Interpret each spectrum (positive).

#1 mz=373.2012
# Intermediate [5 to 25%]
81.070 [C6H9+], 93.070 [C7H9+], 95.086 [C7H11+], 97.065 [C6H9O+], 105.070 [C8H9+], 107.086 [C8H11+], 119.086 [C9H11+], 121.101 [C9H13+], 123.080 [C8H11O+], 131.086 [C10H11+], 133.101 [C10H13+], 143.085 [C11H11+], 145.101 [C11H13+], 149.097 [C10H13O+], 157.101 [C12H13+], 159.117 [C12H15+], 161.096 [C11H13O+], 171.117 [C13H15+], 183.117 [C14H15+ (loss of C8H14O5)], 199.111 [C14H15O+ (loss of C8H14O4)], 209.133 [C16H17+ (loss of C6H12O5)], 225.129, 267.175 [C19H23O+ (loss of C3H6O4)], 309.186
# Dominant [over 25%]
109.065 [C7H9O+], 327.195 [C21H27O3+ (loss of CH2O2)], 355.192, 373.202 [C22H29O5+ (precursor)]
Assignment: Composition C22H29O5+; not identified further. RT 7.9 min.

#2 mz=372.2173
# Minor [up to 5%]
81.070 [C6H9+], 95.086 [C7H11+], 107.085 [C8H11+], 109.101 [C8H13+], 119.086 [C9H11+], 121.101 [C9H13+], 133.101 [C10H13+], 135.081 [C9H11O+], 147.117 [C11H15+], 161.096 [C11H13O+], 173.133 [C13H17+ (loss of C9H13NO4)], 199.149 [C15H19+ (loss of C7H11NO4)], 270.113 [C16H16NO3+ (loss of C6H14O)], 290.190 [C21H24N+ (loss of CH6O4)], 291.196 [C18H27O3+ (loss of C4H3NO)], 305.175 [C18H25O4+ (loss of C4H5N)], 308.201 [C21H26NO+ (loss of CH2O2 + H2O)], 309.170, 318.185 [C22H24NO+ (loss of 3 H2O)], 319.191 [C19H27O4+ (loss of C3H3N)], 323.149, 323.186, 326.212 [C21H28NO2+ (loss of CH2O2)], 337.165, 337.201
# Intermediate [5 to 25%]
336.196 [C22H26NO2+ (loss of 2 H2O)], 354.207 [C22H28NO3+ (loss of H2O)]
# Dominant [over 25%]
372.218 [C22H30NO4+ (precursor)]
Assignment: Composition C22H30NO4+; not identified further. RT 8.4 min.

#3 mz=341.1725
# Minor [up to 5%]
101.096 [C6H13O+], 125.000
# Intermediate [5 to 25%]
98.984, 197.057 [C11H10NaO2+ (loss of C8H16O2)], 341.174 [C19H26NaO4+ (precursor)]
# Dominant [over 25%]
89.060, 139.016, 145.122 [C8H17O2+ (loss of C11H9NaO2)]
Assignment: Composition C19H26NaO4+; not identified further. This ion alone may not settle the call. RT 7.8 min.

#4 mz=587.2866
# Minor [up to 5%]
301.154 [C17H21N2O3+]
# Intermediate [5 to 25%]
299.139 [C17H19N2O3+], 333.184 [C21H23N3O+•], 392.196 [C23H26N3O3+ (loss of C10H13NO3)], 405.206 [C26H29O4+ (loss of C7H10N4O2)], 421.237, 447.216
# Dominant [over 25%]
346.192 [C22H24N3O+], 348.207 [C22H26N3O+], 406.213 [C24H28N3O3+ (loss of C9H11NO3)], 464.218 [C26H30N3O5+ (loss of C7H9NO)], 465.226, 587.290 [C33H39N4O6+ (precursor)]
Assignment: C33H39N4O6+; most likely C33H38N4O6 as [M+H]+. No structure assigned. RT 7.3 min.
Ranked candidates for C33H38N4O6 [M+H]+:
  C=CC1=C(C)C(Cc2[nH]c(C=c3[nH]c(=CC4=NC(=O)C(C)C4=CC)c(C)c3CCC(=O)O)c(CCC(=O)O)c2C)NC1=O 46%
  not listed 54%

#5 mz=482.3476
# Minor [up to 5%]
107.085 [C8H11+], 184.133 [C10H18NO2+]
# Intermediate [5 to 25%]
81.070 [C6H9+], 93.070 [C7H9+], 95.086 [C7H11+], 104.107 [C5H14NO+], 109.101 [C8H13+], 121.101 [C9H13+], 123.080 [C8H11O+], 131.086 [C10H11+], 148.112 [C10H14N+], 167.107 [C10H15O2+], 224.201 [C14H26NO+], 236.201 [C15H26NO+], 390.301 [C24H40NO3+ (loss of C3H8O3)], 422.326 [C25H44NO4+ (loss of C2H4O2)], 432.311 [C26H42NO4+ (loss of CH6O2)], 450.323 [C26H44NO5+ (loss of CH4O)], 464.339 [C27H46NO5+ (loss of H2O)]
# Dominant [over 25%]
149.096 [C10H13O+], 166.123 [C10H16NO+], 372.290 [C24H38NO2+ (loss of C3H10O4)], 404.316 [C25H42NO3+ (loss of C2H6O3)]
Assignment: Composition C27H48NO6+; not identified further. RT 10.6 min.

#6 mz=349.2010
# Intermediate [5 to 25%]
93.070 [C7H9+], 95.049, 109.065, 131.085 [C10H11+], 157.101 [C12H13+ (loss of C8H16O5)], 161.096 [C11H13O+ (loss of C9H16O4)], 171.117 [C13H15+ (loss of C7H14O5)], 183.117 [C14H15+ (loss of C6H14O5)], 187.112, 191.143, 201.127 [C14H17O+ (loss of C6H12O4)], 303.196 [C19H27O3+ (loss of CH2O2)], 331.154
# Dominant [over 25%]
81.070 [C6H9+], 95.086 [C7H11+], 107.086 [C8H11+], 109.101 [C8H13+], 119.086 [C9H11+], 121.101 [C9H13+], 133.101 [C10H13+], 145.101 [C11H13+], 159.117 [C12H15+ (loss of C8H14O5)], 173.133 [C13H17+ (loss of C7H12O5)], 271.170, 285.185 [C19H25O2+ (loss of CH2O2 + H2O)], 313.180 [C20H25O3+ (loss of 2 H2O)], 331.191 [C20H27O4+ (loss of H2O)], 349.201 [C20H29O5+ (precursor)]
Assignment: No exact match. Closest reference: 3,8,12,16-tetramethyl-7,18-dioxatricyclo[13.3.0.06,8]octadeca-2,11,15-trien-17-one, CC1=CCCC2(C)OC2CCC(C)=CC2OC(=O)C(C)=C2CC1 ([M+H]+ 317.2111), shifted by +31.9898 (+O2). That gives C20H28O5 ([M+H]+). The scaffold is a hypothesis. RT 8.7 min.

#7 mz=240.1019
# Intermediate [5 to 25%]
240.102 [C15H14NO2+ (precursor)]
# Dominant [over 25%]
208.076 [C14H10NO+ (loss of CH4O)]
Assignment: C15H14NO2+; most likely C15H13NO2 as [M+H]+. No structure assigned. RT 8.8 min.
Ranked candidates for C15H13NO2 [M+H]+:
  3-methoxy-3-phenyl-2H-isoindol-1-one, COC1(c2ccccc2)NC(=O)c2ccccc21 25%
  methyl 2-(benzylideneamino)benzoate, COC(=O)c1ccccc1N=Cc1ccccc1 11%
  3-methoxy-2-phenyl-3H-isoindol-1-one, COC1c2ccccc2C(=O)N1c1ccccc1 3%
  not listed 61%

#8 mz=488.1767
# Intermediate [5 to 25%]
99.044 [C5H7O2+], 109.065 [C7H9O+], 125.060 [C7H9O2+], 215.107 [C14H15O2+], 243.101 [C15H15O3+], 299.128 [C18H19O4+ (loss of C3H11NO8)], 301.107, 327.123 [C19H19O5+ (loss of C2H11NO7)], 375.103
# Dominant [over 25%]
111.044 [C6H7O2+], 315.124 [C18H19O5+ (loss of C3H11NO7)], 329.102 [C18H17O6+ (loss of C3H13NO6)], 343.118 [C19H19O6+ (loss of C2H11NO6)], 347.113 [C18H19O7+ (loss of C3H11NO5)], 361.128 [C19H21O7+ (loss of C2H9NO5)], 371.112 [C20H19O7+ (loss of CH11NO5)], 371.150, 389.121, 389.171, 393.116, 399.148, 407.133 [C20H23O9+ (loss of CH7NO3)], 417.108, 417.166, 425.146 [C20H25O10+ (loss of CH5NO2)], 435.124, 435.174 [C18H29NO11+•], 453.139 [C21H25O11+ (loss of H2O + NH3)]
Assignment: Composition C21H30NO12+; not identified further. RT 3.6 min.

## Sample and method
Source given for the study: environmental samples
Mass spectrometer: Q Exactive
Study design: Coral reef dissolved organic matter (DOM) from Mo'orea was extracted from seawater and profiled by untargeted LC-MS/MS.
Material: seawater DOM (PPL extract)
Setting: coral reef, Mo'orea
Method: Q Exactive LC-MS/MS, PPL extract
Dataset: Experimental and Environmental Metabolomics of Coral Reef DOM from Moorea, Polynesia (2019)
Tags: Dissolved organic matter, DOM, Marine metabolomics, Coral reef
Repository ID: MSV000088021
